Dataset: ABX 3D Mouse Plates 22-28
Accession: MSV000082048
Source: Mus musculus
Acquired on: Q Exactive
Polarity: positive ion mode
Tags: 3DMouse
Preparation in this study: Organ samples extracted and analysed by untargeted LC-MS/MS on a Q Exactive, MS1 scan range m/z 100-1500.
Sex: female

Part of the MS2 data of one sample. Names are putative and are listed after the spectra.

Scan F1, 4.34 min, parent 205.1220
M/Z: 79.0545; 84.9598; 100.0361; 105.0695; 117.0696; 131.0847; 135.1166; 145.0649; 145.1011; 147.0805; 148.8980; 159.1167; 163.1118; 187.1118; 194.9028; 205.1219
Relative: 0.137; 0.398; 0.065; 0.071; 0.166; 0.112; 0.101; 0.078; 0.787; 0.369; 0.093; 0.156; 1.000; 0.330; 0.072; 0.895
annotation: C6H7+ loss of C7H10O2; -; -; C8H9+ loss of C5H8O2; C9H9+ loss of C4H8O2; C10H11+ loss of C3H6O2; C10H15+ loss of C3H2O2; C10H9O+ loss of C3H8O; C11H13+ loss of C2H4O2; C10H11O+ loss of C3H6O; -; C12H15+ loss of CH2O2; C11H15O+ loss of C2H2O; C13H15O+ loss of H2O; -; C13H17O2+ (precursor)
Scan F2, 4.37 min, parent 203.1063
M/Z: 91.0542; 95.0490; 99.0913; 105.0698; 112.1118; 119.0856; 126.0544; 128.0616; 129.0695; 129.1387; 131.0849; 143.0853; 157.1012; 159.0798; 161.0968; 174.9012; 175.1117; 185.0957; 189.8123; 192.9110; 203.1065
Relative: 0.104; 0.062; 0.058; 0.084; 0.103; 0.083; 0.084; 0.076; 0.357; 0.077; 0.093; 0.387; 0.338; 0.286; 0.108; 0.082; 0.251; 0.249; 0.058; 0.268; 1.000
annotation: C7H7+ loss of C6H8O2; C6H7O+ loss of C7H8O; -; C8H9+ loss of C5H6O2; -; C9H11+ loss of C4H4O2; -; C10H8+•; C10H9+ loss of C3H6O2; -; C10H11+ loss of C3H4O2; C11H11+ loss of C2H4O2; C12H13+ loss of CH2O2; C11H11O+ loss of C2H4O; C11H13O+ loss of C2H2O; -; C12H15O+ loss of CO; C13H13O+ loss of H2O; -; -; C13H15O2+ (precursor)
Scan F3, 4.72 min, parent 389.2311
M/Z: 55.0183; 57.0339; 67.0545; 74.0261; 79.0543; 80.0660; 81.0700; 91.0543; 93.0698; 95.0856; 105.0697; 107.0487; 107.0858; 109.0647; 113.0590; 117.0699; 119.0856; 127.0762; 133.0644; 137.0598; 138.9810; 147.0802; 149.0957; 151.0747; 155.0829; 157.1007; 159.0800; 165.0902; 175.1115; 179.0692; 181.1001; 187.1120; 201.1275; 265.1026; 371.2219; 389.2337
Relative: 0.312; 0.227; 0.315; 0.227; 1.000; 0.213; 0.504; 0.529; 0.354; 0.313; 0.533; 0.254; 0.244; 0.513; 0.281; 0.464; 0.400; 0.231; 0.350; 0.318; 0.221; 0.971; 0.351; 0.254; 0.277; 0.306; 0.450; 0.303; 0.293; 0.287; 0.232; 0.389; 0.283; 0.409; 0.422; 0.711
annotation: C3H3O+; C3H5O+; C5H7+; -; C6H7+; -; C6H9+; C7H7+; C7H9+; C7H11+; C8H9+; C7H7O+; C8H11+; C7H9O+; C6H9O2+; C9H9+; C9H11+; C7H11O2+; C9H9O+; C8H9O2+; -; C10H11O+; C10H13O+; C9H11O2+; -; C12H13+; C11H11O+; C10H13O2+; C12H15O+; C10H11O3+; C14H13+; C13H15O+; C14H17O+ loss of C9H16O4; -; C23H31O4+ loss of H2O; C23H33O5+ (precursor)
Scan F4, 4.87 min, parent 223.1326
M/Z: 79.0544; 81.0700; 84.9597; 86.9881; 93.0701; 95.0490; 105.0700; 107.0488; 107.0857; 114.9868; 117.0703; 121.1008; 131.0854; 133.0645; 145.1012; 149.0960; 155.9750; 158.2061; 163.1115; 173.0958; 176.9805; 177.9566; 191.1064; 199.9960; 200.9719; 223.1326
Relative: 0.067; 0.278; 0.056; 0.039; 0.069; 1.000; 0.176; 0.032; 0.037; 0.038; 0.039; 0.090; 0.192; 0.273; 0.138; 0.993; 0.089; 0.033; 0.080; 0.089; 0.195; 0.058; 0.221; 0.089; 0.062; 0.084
annotation: C6H7+ loss of C7H12O3; C6H9+ loss of C7H10O3; -; -; C7H9+ loss of C6H10O3; C6H7O+ loss of C7H12O2; C8H9+ loss of C5H10O3; -; -; -; -; C9H13+ loss of C4H6O3; C10H11+ loss of C3H8O3; C9H9O+ loss of C4H10O2; C11H13+ loss of C2H6O3; C10H13O+ loss of C3H6O2; -; -; C11H15O+ loss of C2H4O2; C12H13O+ loss of CH6O2; -; -; C12H15O2+ loss of CH4O; -; -; C13H19O3+ (precursor)
Scan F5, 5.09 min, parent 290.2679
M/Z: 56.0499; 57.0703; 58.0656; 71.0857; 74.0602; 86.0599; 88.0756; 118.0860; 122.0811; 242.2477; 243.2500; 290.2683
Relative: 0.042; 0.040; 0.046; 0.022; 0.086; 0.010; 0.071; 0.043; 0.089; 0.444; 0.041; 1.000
annotation: C3H6N+; C4H9+; C3H8N+; C5H11+; C3H8NO+; -; C4H10NO+; C5H12NO2+ loss of C11H24O; C4H12NO3+ loss of C12H24; C15H32NO+ loss of CH4O2; -; C16H36NO3+ (precursor)

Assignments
F1 (205.1220): Ion formula C13H17O2+; adduct and structure open.
F2 (203.1063): Ion formula C13H15O2+; adduct and structure open.
F3 (389.2311): Ion formula C23H33O5+; adduct and structure open.
F4 (223.1326): Ion formula C13H19O3+; adduct and structure open.
F5 (290.2679): C16H36NO3+; most likely C16H35NO3 as [M+H]+. No structure assigned. Class: Organonitrogen compounds.
Possible structures for C16H35NO3 [M+H]+ (probability): N,N-bis(2-hydroxyethyl)dodecan-1-amine oxide, CCCCCCCCCCCC[N+]([O-])(CCO)CCO (49%) | none of these (51%)
